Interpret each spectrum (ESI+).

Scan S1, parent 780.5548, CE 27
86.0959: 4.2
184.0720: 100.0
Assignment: C44H79NO8P+; most likely C44H78NO8P as [M+H]+. No structure assigned. Class: Glycerophospholipids. It comes off at 471 s.
Annotated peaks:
- 86.0959 C5H12N+
- 184.0720 C5H15NO4P+

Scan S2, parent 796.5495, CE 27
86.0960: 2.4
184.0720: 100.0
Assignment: C44H79NO9P+; most likely C44H78NO9P as [M+H]+. No structure assigned. Class: Glycerophospholipids. It comes off at 435 s.
Annotated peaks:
- 184.0720 C5H15NO4P+

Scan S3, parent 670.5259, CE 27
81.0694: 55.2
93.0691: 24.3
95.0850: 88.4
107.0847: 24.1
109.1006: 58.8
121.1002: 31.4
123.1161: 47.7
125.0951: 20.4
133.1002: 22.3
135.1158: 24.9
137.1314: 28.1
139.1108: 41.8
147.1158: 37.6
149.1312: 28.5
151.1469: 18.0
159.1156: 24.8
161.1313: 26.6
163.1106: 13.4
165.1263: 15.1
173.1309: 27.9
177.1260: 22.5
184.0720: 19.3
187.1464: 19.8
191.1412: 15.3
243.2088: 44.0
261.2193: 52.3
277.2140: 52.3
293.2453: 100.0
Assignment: Tentative composition C38H72NO8+. It comes off at 450 s.
Annotated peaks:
- 81.0694 C6H9+
- 93.0691 C7H9+
- 95.0850 C7H11+
- 107.0847 C8H11+
- 109.1006 C8H13+
- 121.1002 C9H13+
- 123.1161 C9H15+
- 125.0951 C8H13O+
- 133.1002 C10H13+
- 135.1158 C10H15+
- 137.1314 C10H17+
- 139.1108 C9H15O+
- 147.1158 C11H15+
- 149.1312 C11H17+
- 151.1469 C11H19+
- 159.1156 C12H15+
- 161.1313 C12H17+
- 163.1106 C11H15O+
- 165.1263 C11H17O+
- 173.1309 C13H17+
- 177.1260 C12H17O+
- 184.0720 C9H12O4+•
- 187.1464 C14H19+
- 191.1412 C13H19O+
- 243.2088 C18H27+
- 261.2193 C18H29O+
- 277.2140 C18H29O2+
- 293.2453 C19H33O2+

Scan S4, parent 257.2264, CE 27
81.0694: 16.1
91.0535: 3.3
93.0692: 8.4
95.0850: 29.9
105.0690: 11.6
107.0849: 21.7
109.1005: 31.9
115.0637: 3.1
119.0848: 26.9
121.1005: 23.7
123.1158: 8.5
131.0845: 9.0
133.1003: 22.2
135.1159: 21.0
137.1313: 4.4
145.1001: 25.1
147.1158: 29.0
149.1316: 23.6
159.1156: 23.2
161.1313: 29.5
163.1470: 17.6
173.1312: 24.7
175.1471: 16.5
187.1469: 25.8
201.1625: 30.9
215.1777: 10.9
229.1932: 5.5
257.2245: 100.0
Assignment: The ion is C19H29+. It comes off at 432 s.
Annotated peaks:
- 81.0694 C6H9+ (loss of C13H20)
- 91.0535 C7H7+ (loss of C12H22)
- 93.0692 C7H9+ (loss of C12H20)
- 95.0850 C7H11+ (loss of C12H18)
- 105.0690 C8H9+ (loss of C11H20)
- 107.0849 C8H11+ (loss of C11H18)
- 109.1005 C8H13+ (loss of C11H16)
- 119.0848 C9H11+ (loss of C10H18)
- 121.1005 C9H13+ (loss of C10H16)
- 123.1158 C9H15+ (loss of C10H14)
- 131.0845 C10H11+ (loss of C9H18)
- 133.1003 C10H13+ (loss of C9H16)
- 135.1159 C10H15+ (loss of C9H14)
- 137.1313 C10H17+ (loss of C9H12)
- 145.1001 C11H13+ (loss of C8H16)
- 147.1158 C11H15+ (loss of C8H14)
- 149.1316 C11H17+ (loss of C8H12)
- 159.1156 C12H15+ (loss of C7H14)
- 161.1313 C12H17+ (loss of C7H12)
- 163.1470 C12H19+ (loss of C7H10)
- 173.1312 C13H17+ (loss of C6H12)
- 175.1471 C13H19+ (loss of C6H10)
- 187.1469 C14H19+ (loss of C5H10)
- 201.1625 C15H21+ (loss of C4H8)
- 215.1777 C16H23+ (loss of C3H6)
- 229.1932 C17H25+ (loss of C2H4)
- 257.2245 C19H29+ (precursor)

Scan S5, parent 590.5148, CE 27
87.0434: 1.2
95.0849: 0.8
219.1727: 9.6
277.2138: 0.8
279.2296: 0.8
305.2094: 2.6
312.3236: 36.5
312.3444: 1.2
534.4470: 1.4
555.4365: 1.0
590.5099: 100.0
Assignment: Level 4: C37H68NO4+. It comes off at 454 s.
Annotated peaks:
- 219.1727 C15H23O+
- 305.2094 C19H29O3+
- 312.3236 C20H42NO+
- 590.5099 C37H68NO4+ (precursor)

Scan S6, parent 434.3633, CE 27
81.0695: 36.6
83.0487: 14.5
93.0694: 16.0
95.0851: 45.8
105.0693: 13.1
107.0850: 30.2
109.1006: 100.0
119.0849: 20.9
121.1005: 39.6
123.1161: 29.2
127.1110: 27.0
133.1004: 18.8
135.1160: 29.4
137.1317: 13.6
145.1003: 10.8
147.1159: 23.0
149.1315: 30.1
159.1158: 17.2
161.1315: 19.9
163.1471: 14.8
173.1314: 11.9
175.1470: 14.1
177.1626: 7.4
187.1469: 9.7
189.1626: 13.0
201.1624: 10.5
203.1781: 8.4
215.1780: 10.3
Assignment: C27H48NO3+; most likely C27H44O3 as [M+NH4]+. No structure assigned. Class: Prenol lipids. It comes off at 436 s.
Annotated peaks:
- 81.0695 C6H9+
- 83.0487 C5H7O+
- 93.0694 C7H9+
- 95.0851 C7H11+
- 105.0693 C8H9+
- 107.0850 C8H11+
- 109.1006 C8H13+
- 119.0849 C9H11+
- 121.1005 C9H13+
- 123.1161 C9H15+
- 127.1110 C8H15O+
- 133.1004 C10H13+
- 135.1160 C10H15+
- 137.1317 C10H17+
- 145.1003 C11H13+
- 147.1159 C11H15+
- 149.1315 C11H17+
- 159.1158 C12H15+
- 161.1315 C12H17+
- 163.1471 C12H19+
- 173.1314 C13H17+
- 175.1470 C13H19+
- 177.1626 C13H21+
- 187.1469 C14H19+
- 189.1626 C14H21+
- 201.1624 C15H21+
- 203.1781 C15H23+
- 215.1780 C16H23+
Chance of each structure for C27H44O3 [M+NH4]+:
- Secalciferol, C=C1CCC(O)CC1=CC=C1CCCC2(C)C1CCC2C(C)CCC(O)C(C)(C)O, p=11%
- other, p=89%

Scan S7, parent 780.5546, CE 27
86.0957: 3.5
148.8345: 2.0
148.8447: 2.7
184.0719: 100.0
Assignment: Fragments are those of a phosphatidylcholine. Mass fits PC 36:5, C44H78NO8P, as [M+H]+. Sum composition; the individual chains are not resolved. It comes off at 447 s.
Annotated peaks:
- 184.0719 C5H15NO4P+

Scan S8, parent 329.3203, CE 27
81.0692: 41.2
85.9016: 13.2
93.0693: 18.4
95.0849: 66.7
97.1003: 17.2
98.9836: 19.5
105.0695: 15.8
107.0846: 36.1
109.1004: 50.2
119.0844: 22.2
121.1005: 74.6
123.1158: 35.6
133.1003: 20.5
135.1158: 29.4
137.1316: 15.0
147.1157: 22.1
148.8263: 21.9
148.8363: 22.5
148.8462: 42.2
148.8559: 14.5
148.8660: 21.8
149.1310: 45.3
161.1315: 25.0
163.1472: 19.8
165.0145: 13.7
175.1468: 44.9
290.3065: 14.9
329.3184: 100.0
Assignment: The ion is C24H41+. It comes off at 438 s.
Annotated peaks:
- 81.0692 C6H9+
- 93.0693 C7H9+
- 95.0849 C7H11+
- 97.1003 C7H13+
- 105.0695 C8H9+
- 107.0846 C8H11+
- 109.1004 C8H13+
- 119.0844 C9H11+
- 121.1005 C9H13+
- 123.1158 C9H15+
- 133.1003 C10H13+ (loss of C14H28)
- 135.1158 C10H15+ (loss of C14H26)
- 137.1316 C10H17+ (loss of C14H24)
- 147.1157 C11H15+ (loss of C13H26)
- 149.1310 C11H17+ (loss of C13H24)
- 161.1315 C12H17+ (loss of C12H24)
- 163.1472 C12H19+ (loss of C12H22)
- 175.1468 C13H19+ (loss of C11H22)
- 329.3184 C24H41+ (precursor)

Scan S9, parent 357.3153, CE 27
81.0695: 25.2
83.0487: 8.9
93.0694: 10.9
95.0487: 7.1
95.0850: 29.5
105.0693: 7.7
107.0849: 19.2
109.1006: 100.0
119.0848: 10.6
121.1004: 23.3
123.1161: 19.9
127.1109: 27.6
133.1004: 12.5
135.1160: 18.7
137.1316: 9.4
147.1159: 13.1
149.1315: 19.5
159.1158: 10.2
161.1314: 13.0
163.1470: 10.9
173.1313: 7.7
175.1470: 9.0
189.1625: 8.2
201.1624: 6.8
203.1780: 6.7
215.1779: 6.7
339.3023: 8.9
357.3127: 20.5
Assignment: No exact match. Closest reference: 24(S)-hydroxycholesterol, CC(C)C(O)CCC(C)C1CCC2C3CC=C4CC(O)CCC4(C)C3CCC12C ([M+H-H2O]+ 385.3465), shifted by -28.0313 (-C2H4). That gives C25H41O+. The formula is firmer than the structure. It comes off at 438 s.
Annotated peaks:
- 81.0695 C6H9+
- 93.0694 C7H9+
- 95.0850 C7H11+
- 105.0693 C8H9+
- 107.0849 C8H11+
- 109.1006 C8H13+
- 119.0848 C9H11+
- 121.1004 C9H13+
- 123.1161 C9H15+
- 127.1109 C8H15O+
- 133.1004 C10H13+
- 135.1160 C10H15+
- 137.1316 C10H17+
- 147.1159 C11H15+
- 149.1315 C11H17+
- 159.1158 C12H15+ (loss of C13H26O)
- 161.1314 C12H17+ (loss of C13H24O)
- 163.1470 C12H19+ (loss of C13H22O)
- 173.1313 C13H17+ (loss of C12H24O)
- 175.1470 C13H19+ (loss of C12H22O)
- 189.1625 C14H21+ (loss of C11H20O)
- 201.1624 C15H21+ (loss of C10H20O)
- 203.1780 C15H23+ (loss of C10H18O)
- 215.1779 C16H23+ (loss of C9H18O)
- 339.3023 C25H39+ (loss of H2O)
- 357.3127 C25H41O+ (precursor)

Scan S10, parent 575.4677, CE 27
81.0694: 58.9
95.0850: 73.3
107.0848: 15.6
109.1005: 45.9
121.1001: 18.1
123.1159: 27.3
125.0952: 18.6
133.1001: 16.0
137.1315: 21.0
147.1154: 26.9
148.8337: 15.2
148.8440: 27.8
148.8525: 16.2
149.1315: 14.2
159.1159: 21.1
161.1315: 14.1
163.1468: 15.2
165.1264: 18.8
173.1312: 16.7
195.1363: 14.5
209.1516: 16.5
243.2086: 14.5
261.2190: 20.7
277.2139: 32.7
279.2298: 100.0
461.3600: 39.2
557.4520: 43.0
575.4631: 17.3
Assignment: Tentative composition C36H63O5+. It comes off at 449 s.
Annotated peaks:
- 81.0694 C6H9+
- 95.0850 C7H11+
- 107.0848 C8H11+
- 109.1005 C8H13+
- 121.1001 C9H13+
- 123.1159 C9H15+
- 125.0952 C8H13O+
- 133.1001 C10H13+
- 137.1315 C10H17+
- 147.1154 C11H15+
- 149.1315 C11H17+
- 159.1159 C12H15+
- 161.1315 C12H17+
- 163.1468 C12H19+
- 165.1264 C11H17O+
- 173.1312 C13H17+
- 195.1363 C12H19O2+
- 209.1516 C13H21O2+
- 243.2086 C18H27+
- 261.2190 C18H29O+
- 277.2139 C18H29O2+
- 279.2298 C18H31O2+
- 461.3600 C29H49O4+ (loss of C7H14O)
- 557.4520 C36H61O4+ (loss of H2O)
- 575.4631 C36H63O5+ (precursor)

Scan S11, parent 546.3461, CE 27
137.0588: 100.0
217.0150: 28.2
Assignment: C28H52NO7S+; most likely C28H48O7S as [M+NH4]+. No structure assigned. It comes off at 464 s.
Annotated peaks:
- 137.0588 C8H9O2+
- 217.0150 C8H9O5S+

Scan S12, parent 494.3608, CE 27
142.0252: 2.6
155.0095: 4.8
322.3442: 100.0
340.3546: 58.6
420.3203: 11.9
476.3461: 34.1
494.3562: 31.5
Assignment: [M+H]+ of LPE O-20:1, C25H52NO6P. It comes off at 462 s.
Annotated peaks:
- 155.0095 C3H8O5P+
- 322.3442 C22H44N+ (loss of C3H9O6P)
- 340.3546 C22H46NO+ (loss of C3H7O5P)
- 420.3203 C22H47NO4P+ (loss of C3H6O2)
- 476.3461 C25H51NO5P+ (loss of H2O)
- 494.3562 C25H53NO6P+ (precursor)

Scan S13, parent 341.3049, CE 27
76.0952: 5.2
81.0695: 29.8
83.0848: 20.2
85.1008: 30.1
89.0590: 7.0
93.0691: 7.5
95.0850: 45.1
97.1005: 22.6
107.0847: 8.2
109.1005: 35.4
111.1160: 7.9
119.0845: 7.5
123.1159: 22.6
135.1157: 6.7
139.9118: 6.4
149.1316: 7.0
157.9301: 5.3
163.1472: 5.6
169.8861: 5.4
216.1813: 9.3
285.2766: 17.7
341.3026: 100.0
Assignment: The ion is C21H41O3+. May be an in-source fragment. It comes off at 443 s.
Annotated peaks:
- 81.0695 C6H9+
- 83.0848 C6H11+
- 85.1008 C6H13+
- 93.0691 C7H9+
- 95.0850 C7H11+
- 97.1005 C7H13+
- 107.0847 C8H11+
- 109.1005 C8H13+
- 111.1160 C8H15+
- 119.0845 C9H11+
- 123.1159 C9H15+
- 135.1157 C10H15+
- 149.1316 C11H17+ (loss of C10H24O3)
- 163.1472 C12H19+ (loss of C9H22O3)
- 285.2766 C18H37O2+ (loss of C3H4O)
- 341.3026 C21H41O3+ (precursor)

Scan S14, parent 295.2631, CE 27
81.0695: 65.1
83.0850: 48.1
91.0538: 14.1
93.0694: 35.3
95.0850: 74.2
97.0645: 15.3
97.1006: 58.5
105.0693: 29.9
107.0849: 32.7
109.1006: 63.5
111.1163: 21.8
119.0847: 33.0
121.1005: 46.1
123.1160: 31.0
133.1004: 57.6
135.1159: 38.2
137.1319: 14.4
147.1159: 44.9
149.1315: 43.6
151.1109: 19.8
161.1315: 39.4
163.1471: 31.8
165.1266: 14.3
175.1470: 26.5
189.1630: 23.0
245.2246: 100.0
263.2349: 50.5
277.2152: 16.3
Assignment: The ion is C19H35O2+. It comes off at 467 s.
Annotated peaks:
- 81.0695 C6H9+
- 83.0850 C6H11+
- 91.0538 C7H7+
- 93.0694 C7H9+
- 95.0850 C7H11+
- 97.0645 C6H9O+ (loss of C13H26O)
- 97.1006 C7H13+ (loss of C12H22O2)
- 105.0693 C8H9+ (loss of C11H26O2)
- 107.0849 C8H11+ (loss of C11H24O2)
- 109.1006 C8H13+ (loss of C11H22O2)
- 111.1163 C8H15+ (loss of C11H20O2)
- 119.0847 C9H11+ (loss of C10H24O2)
- 121.1005 C9H13+ (loss of C10H22O2)
- 123.1160 C9H15+ (loss of C10H20O2)
- 133.1004 C10H13+ (loss of C9H22O2)
- 135.1159 C10H15+ (loss of C9H20O2)
- 137.1319 C10H17+ (loss of C9H18O2)
- 147.1159 C11H15+ (loss of C8H20O2)
- 149.1315 C11H17+ (loss of C8H18O2)
- 151.1109 C10H15O+ (loss of C9H20O)
- 161.1315 C12H17+ (loss of C7H18O2)
- 163.1471 C12H19+ (loss of C7H16O2)
- 165.1266 C11H17O+ (loss of C8H18O)
- 245.2246 C18H29+ (loss of CH6O2)
- 263.2349 C18H31O+ (loss of CH4O)

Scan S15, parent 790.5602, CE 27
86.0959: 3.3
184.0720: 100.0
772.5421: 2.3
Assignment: C42H81NO10P+; most likely C42H80NO10P as [M+H]+. No structure assigned. Class: Glycerophospholipids. It comes off at 446 s.
Annotated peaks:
- 184.0720 C5H15NO4P+

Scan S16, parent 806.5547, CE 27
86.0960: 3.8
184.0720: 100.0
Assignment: The ion is C42H81NO11P+. Class: Glycerophospholipids. It comes off at 440 s.
Annotated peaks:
- 184.0720 C5H15NO4P+

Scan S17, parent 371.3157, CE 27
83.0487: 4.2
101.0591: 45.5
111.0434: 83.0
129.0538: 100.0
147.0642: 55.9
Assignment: Neutral formula C22H42O4 ([M+H]+); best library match Di(2-ethylhexyl) adipate, SMILES CCCCC(CC)COC(=O)CCCCC(=O)OCC(CC)CCCC. Class: Lipids and lipid-like molecules > Fatty Acyls. It comes off at 471 s.
Annotated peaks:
- 83.0487 C5H7O+
- 101.0591 C5H9O2+
- 111.0434 C6H7O2+
- 129.0538 C6H9O3+
- 147.0642 C6H11O4+

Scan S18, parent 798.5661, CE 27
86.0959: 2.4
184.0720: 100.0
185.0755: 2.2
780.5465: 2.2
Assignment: [M+H]+ of PC 36:4;O, C44H80NO9P. It comes off at 444 s.
Annotated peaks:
- 184.0720 C5H15NO4P+

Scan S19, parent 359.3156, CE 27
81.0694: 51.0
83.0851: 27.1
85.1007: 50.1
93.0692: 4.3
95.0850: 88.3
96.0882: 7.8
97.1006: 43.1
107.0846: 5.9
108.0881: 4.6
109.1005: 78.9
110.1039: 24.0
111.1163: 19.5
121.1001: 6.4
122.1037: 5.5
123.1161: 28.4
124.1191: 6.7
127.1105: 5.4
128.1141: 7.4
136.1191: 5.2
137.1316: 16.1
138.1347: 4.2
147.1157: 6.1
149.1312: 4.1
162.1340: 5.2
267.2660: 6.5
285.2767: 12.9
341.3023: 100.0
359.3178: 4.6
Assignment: C21H42O4, [M+H]+: MG 18:0 or an isomer (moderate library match). The spectrum gives chain length, not branching or attachment site. It comes off at 447 s.
Annotated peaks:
- 81.0694 C6H9+
- 83.0851 C6H11+
- 85.1007 C6H13+
- 95.0850 C7H11+
- 97.1006 C7H13+
- 107.0846 C8H11+
- 109.1005 C8H13+
- 111.1163 C8H15+
- 121.1001 C9H13+
- 123.1161 C9H15+
- 137.1316 C10H17+
- 267.2660 C18H35O+ (loss of C3H8O3)
- 285.2767 C18H37O2+ (loss of C3H6O2)
- 341.3023 C21H41O3+ (loss of H2O)

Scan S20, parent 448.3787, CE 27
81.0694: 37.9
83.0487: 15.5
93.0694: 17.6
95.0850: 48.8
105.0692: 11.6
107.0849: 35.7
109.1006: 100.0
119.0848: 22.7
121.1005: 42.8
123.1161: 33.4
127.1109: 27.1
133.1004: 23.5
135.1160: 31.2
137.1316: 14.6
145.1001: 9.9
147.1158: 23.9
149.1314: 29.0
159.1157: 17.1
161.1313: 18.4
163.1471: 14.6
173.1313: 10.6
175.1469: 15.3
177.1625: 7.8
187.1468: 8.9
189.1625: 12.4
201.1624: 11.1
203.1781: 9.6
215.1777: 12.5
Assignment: C28H50NO3+; most likely C28H46O3 as [M+NH4]+. No structure assigned. It comes off at 471 s.
Annotated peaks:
- 81.0694 C6H9+
- 83.0487 C5H7O+
- 93.0694 C7H9+
- 95.0850 C7H11+
- 105.0692 C8H9+
- 107.0849 C8H11+
- 109.1006 C8H13+
- 119.0848 C9H11+
- 121.1005 C9H13+
- 123.1161 C9H15+
- 127.1109 C8H15O+
- 133.1004 C10H13+
- 135.1160 C10H15+
- 137.1316 C10H17+
- 145.1001 C11H13+
- 147.1158 C11H15+
- 149.1314 C11H17+
- 159.1157 C12H15+
- 161.1313 C12H17+
- 163.1471 C12H19+
- 173.1313 C13H17+
- 175.1469 C13H19+
- 177.1625 C13H21+
- 187.1468 C14H19+
- 189.1625 C14H21+
- 201.1624 C15H21+
- 203.1781 C15H23+
- 215.1777 C16H23+

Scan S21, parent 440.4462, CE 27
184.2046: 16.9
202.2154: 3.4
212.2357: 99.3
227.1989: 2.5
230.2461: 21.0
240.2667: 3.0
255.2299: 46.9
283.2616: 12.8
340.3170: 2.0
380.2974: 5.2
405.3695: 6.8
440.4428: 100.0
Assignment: Tentative composition C28H58NO2+. Class: Fatty Acyls. It comes off at 465 s.
Annotated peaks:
- 184.2046 C12H26N+
- 212.2357 C14H30N+
- 230.2461 C14H32NO+
- 255.2299 C16H31O2+ (loss of C12H27N)
- 283.2616 C18H35O2+ (loss of C10H23N)
- 440.4428 C28H58NO2+ (precursor)

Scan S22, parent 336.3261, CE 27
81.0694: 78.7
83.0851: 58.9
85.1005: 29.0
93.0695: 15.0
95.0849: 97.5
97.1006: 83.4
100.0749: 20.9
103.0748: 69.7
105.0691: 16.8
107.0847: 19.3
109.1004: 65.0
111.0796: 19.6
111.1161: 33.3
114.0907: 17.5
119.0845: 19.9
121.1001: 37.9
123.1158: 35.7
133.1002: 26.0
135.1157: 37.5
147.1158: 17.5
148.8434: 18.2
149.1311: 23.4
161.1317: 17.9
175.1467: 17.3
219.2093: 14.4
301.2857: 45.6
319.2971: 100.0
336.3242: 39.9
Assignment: C22H42NO+; most likely C22H41NO as [M+H]+. No structure assigned. It comes off at 451 s.
Annotated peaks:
- 81.0694 C6H9+
- 83.0851 C6H11+
- 85.1005 C6H13+
- 93.0695 C7H9+
- 95.0849 C7H11+
- 97.1006 C7H13+
- 100.0749 C5H10NO+
- 105.0691 C8H9+
- 107.0847 C8H11+
- 109.1004 C8H13+
- 111.0796 C7H11O+
- 111.1161 C8H15+
- 114.0907 C6H12NO+
- 119.0845 C9H11+
- 121.1001 C9H13+
- 123.1158 C9H15+
- 133.1002 C10H13+
- 135.1157 C10H15+
- 147.1158 C11H15+ (loss of C11H27NO)
- 149.1311 C11H17+ (loss of C11H25NO)
- 161.1317 C12H17+ (loss of C10H25NO)
- 175.1467 C13H19+ (loss of C9H23NO)
- 219.2093 C16H27+ (loss of C6H15NO)
- 319.2971 C22H39O+ (loss of NH3)
- 336.3242 C22H42NO+ (precursor)

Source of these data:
Source: Helicoverpa armigera
Mass spectrometer: Thermo Fusion Tribrid Orbitrap
Sample: treatment: artificial diet with rCanPI-7 protease inhibitor; method: positive mode; time: late response (48 h); material: whole larvae; medium: artificial diet; chromatography: Reversed phase; ACQUITY UPLC HSS T3 (100 x 2.1mm,1.8um)
Project: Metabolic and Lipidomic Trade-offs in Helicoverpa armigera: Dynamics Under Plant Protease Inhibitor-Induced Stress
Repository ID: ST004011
